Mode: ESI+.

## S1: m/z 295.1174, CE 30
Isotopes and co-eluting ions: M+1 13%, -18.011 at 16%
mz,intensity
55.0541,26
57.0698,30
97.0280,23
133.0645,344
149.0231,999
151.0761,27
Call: Best ion formula, uncertain: C15H19O6+. Retention time: 1.1 min.

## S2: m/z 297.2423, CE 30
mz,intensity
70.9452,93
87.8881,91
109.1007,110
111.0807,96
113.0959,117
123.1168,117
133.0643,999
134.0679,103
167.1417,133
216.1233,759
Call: Composition C18H33O3+; not identified further. Retention time: 1.1 min.

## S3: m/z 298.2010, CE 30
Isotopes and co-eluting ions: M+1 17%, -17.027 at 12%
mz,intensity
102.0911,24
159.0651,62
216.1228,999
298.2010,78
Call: Composition C16H28NO4+; not identified further. Retention time: 1.2 min.

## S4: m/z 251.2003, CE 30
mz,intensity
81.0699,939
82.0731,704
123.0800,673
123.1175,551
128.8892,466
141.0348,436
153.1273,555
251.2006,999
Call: Composition C16H27O2+; not identified further. Retention time: 1.2 min.

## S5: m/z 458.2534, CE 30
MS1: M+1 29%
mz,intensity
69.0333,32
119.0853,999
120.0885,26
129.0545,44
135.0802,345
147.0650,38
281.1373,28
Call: The ion is best explained as C26H36NO6+. Retention time: 1.2 min.

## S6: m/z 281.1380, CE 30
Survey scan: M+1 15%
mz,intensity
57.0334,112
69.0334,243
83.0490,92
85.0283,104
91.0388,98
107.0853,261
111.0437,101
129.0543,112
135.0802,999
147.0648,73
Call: Composition C15H21O5+; not identified further. Retention time: 1.2 min.
Chance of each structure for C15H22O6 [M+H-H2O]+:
  Cc1ccc(C2OC(CO)C(O)C(C(O)CO)O2)cc1C 27%
  Cc1ccc(C2OCC(O)C(C(O)C(O)CO)O2)cc1C 9%
  Cc1ccc(C2OCC(O)C(C(O)C(O)CO)O2)c(C)c1 7%
  something else 57%

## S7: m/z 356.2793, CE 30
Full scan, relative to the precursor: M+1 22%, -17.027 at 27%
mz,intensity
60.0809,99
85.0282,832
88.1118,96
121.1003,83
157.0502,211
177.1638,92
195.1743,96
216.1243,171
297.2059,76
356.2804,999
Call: [M+H]+ of CAR 13:1, C20H37NO4 (rule-based lipid annotation). Retention time: 1.2 min.

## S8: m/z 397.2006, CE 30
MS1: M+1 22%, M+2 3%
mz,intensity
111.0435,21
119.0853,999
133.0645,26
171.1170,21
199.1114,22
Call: Composition C24H29O5+; not identified further. Retention time: 1.2 min.

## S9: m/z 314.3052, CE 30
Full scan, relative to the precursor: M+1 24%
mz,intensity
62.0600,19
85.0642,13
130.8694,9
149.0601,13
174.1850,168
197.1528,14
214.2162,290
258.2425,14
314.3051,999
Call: Likely formula C19H39NO2 ([M+H]+, ion C19H40NO2+). Retention time: 1.2 min.

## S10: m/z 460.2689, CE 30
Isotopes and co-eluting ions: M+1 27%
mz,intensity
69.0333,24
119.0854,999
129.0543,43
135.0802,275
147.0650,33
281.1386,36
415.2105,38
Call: The ion is best explained as C26H38NO6+. Retention time: 1.3 min.

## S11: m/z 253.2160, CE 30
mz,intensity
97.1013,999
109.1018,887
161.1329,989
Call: Composition C16H29O2+; not identified further. Retention time: 1.3 min.

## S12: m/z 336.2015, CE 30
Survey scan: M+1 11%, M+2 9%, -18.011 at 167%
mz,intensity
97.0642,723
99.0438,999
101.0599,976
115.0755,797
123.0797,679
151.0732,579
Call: Composition C15H30NO7+; not identified further. Retention time: 1.3 min.

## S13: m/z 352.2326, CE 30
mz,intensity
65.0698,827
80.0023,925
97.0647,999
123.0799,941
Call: Composition C16H34NO7+; not identified further. Another ion of the same compound would help confirm this. Retention time: 1.4 min.

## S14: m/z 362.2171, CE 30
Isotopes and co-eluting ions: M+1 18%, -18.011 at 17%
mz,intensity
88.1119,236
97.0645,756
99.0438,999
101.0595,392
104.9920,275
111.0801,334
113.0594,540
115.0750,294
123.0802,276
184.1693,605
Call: Best ion formula, uncertain: C17H32NO7+. Retention time: 1.4 min.

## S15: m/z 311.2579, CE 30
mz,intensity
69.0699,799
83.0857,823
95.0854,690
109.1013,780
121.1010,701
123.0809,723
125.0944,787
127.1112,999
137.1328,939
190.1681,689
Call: Composition C19H35O3+; not identified further. Retention time: 1.4 min.

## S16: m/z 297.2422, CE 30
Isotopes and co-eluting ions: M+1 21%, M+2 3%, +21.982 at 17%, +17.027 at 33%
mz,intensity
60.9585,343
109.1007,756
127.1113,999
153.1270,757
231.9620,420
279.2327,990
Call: Composition C18H33O3+; not identified further. Retention time: 1.5 min.
Chance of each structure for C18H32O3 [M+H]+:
  CCCCCCCC(=O)OC1CC2CCC1(C)OC2(C)C 15%
  something else 85%

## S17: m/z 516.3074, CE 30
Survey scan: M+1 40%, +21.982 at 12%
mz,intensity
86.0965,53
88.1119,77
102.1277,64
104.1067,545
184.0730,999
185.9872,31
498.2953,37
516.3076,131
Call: Level 3: LPC 18:4 | C26H46NO7P | [M+H]+. Double-bond position and branching are not determined. Retention time: 1.5 min.

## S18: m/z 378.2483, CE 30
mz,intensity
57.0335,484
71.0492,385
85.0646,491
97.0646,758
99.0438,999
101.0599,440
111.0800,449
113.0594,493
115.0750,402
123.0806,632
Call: Composition C18H36NO7+; not identified further. Retention time: 1.5 min.

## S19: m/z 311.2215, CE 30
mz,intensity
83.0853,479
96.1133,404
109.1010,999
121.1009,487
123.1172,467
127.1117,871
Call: Composition C18H31O4+; not identified further. Retention time: 1.6 min.

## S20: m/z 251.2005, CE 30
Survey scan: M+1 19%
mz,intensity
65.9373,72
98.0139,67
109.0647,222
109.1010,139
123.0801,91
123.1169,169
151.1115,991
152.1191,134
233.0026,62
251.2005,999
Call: Composition C16H27O2+; not identified further. Retention time: 1.6 min.

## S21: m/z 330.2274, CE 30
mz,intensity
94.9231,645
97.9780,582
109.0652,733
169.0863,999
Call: Composition C17H32NO5+; not identified further. Retention time: 1.6 min.

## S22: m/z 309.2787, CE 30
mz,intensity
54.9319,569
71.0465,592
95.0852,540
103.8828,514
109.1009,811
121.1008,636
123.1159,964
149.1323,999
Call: Composition C20H37O2+; not identified further. Retention time: 1.7 min.

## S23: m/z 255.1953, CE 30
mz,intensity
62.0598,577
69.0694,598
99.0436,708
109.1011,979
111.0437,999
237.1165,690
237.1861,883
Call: Composition C15H27O3+; not identified further. Retention time: 1.7 min.
Chance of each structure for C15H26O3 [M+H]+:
  4-(6-methyl-4-oxoheptan-2-yl)cyclohexane-1-carboxylic acid, CC(C)CC(=O)CC(C)C1CCC(C(=O)O)CC1 13%
  Homalomenol C, CC(C)C1CCC2(C)C1C1OC2(O)CCC1(C)O 4%
  ethyl 5-(3-ethylcyclohexyl)-4-oxopentanoate, CCOC(=O)CCC(=O)CC1CCCC(CC)C1 4%
  something else 79%

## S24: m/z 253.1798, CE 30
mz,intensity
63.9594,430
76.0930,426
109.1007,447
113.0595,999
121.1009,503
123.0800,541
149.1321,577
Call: Composition C15H25O3+; not identified further. Retention time: 1.8 min.
Chance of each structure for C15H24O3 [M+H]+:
  CC1CCC2C(C)(C)OC3OC4(C)CCC1C32O4 8%
  COC12CC(C)(C)OC3CCC(C)(C)C(=C31)CO2 4%
  something else 88%

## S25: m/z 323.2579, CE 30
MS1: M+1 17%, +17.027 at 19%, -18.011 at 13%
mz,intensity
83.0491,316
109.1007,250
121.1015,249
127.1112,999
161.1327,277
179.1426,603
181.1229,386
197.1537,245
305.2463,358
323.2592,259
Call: Composition C20H35O3+; not identified further. Retention time: 1.8 min.

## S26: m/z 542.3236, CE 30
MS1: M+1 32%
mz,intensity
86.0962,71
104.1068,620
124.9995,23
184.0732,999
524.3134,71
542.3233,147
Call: [M+H]+ of LPC 20:5, C28H48NO7P (rule-based lipid annotation). Double-bond position and branching are not determined. Retention time: 1.8 min.

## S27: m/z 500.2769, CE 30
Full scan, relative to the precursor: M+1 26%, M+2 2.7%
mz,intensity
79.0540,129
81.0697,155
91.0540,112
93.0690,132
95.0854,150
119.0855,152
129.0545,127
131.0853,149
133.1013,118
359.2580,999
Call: [M+H]+ of LPE 20:5, C25H42NO7P (rule-based lipid annotation). Retention time: 1.8 min.

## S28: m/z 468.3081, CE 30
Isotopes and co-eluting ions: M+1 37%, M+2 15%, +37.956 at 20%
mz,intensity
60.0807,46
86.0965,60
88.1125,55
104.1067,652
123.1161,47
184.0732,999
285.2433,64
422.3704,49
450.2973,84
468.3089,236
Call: Level 3: LPC 14:0 | C22H46NO7P | [M+H]+. Retention time: 2.0 min.

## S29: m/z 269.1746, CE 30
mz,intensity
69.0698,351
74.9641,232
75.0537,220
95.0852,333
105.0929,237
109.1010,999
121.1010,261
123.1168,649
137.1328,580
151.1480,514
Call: Composition C15H25O4+; not identified further. Retention time: 2.0 min.

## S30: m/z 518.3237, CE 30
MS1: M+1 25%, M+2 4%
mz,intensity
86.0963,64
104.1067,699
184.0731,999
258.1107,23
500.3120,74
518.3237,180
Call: lysophosphatidylcholine; LPC 18:3; C26H48NO7P; [M+H]+. Retention time: 2.0 min.

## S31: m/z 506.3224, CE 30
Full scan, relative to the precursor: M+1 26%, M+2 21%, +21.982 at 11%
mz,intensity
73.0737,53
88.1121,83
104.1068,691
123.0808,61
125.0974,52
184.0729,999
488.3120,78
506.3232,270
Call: [M+H]+ of LPC 17:2, C25H48NO7P (rule-based lipid annotation). Retention time: 2.0 min.

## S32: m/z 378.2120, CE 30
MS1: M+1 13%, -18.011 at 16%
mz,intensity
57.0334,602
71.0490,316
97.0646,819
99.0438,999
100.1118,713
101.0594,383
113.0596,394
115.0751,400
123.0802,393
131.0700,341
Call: Composition C17H32NO8+; not identified further. Retention time: 2.0 min.

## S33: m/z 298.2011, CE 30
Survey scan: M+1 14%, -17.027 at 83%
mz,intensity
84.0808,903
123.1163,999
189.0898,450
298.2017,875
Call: Composition C16H28NO4+; not identified further. Retention time: 2.1 min.

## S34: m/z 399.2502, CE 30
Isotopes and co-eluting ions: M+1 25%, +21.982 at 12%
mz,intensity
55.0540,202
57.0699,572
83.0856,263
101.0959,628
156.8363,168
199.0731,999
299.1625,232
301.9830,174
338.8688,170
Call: Tri(butoxyethyl)phosphate, CCCCOCCOP(=O)(OCCOCCCC)OCCOCCCC; C18H39O7P, [M+H]+. No standard was run. Class: Organic phosphoric acids and derivatives. Retention time: 2.2 min.
Chance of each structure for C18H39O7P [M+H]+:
  Tri(butoxyethyl)phosphate, CCCCOCCOP(=O)(OCCOCCCC)OCCOCCCC 94%
  something else 6%

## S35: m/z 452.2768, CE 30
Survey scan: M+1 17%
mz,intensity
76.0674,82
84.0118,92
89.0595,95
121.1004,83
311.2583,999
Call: LPE 16:1, C21H42NO7P, [M+H]+; lysophosphatidylethanolamine by its class-specific fragments. Retention time: 2.2 min.

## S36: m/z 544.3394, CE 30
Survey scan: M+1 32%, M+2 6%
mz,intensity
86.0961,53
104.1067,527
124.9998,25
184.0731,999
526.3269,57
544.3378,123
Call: [M+H]+ of LPC 20:4, C28H50NO7P (rule-based lipid annotation). Retention time: 2.2 min.

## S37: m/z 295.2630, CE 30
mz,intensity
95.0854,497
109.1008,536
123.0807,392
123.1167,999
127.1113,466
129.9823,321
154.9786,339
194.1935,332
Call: Composition C19H35O2+; not identified further. Retention time: 2.2 min.

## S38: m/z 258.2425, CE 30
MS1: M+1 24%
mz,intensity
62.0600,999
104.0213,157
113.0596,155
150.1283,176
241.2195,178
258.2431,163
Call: [M+H]+ of NAE 13:0, C15H31NO2 (rule-based lipid annotation). Retention time: 2.3 min.

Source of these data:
Species: Caenorhabditis elegans
Mass spectrometer: Thermo Orbitrap ID-X Tribrid
Study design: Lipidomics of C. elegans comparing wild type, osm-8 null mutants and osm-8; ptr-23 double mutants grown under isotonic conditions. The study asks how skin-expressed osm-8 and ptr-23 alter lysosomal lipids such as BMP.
Sample: genotype: osm-8(dr170) mutant; method: positive mode lipidomics, C18; time: day 1 adult; material: whole worms (day 1 adults); medium: NGM plates with OP50, 51 mM NaCl
Title: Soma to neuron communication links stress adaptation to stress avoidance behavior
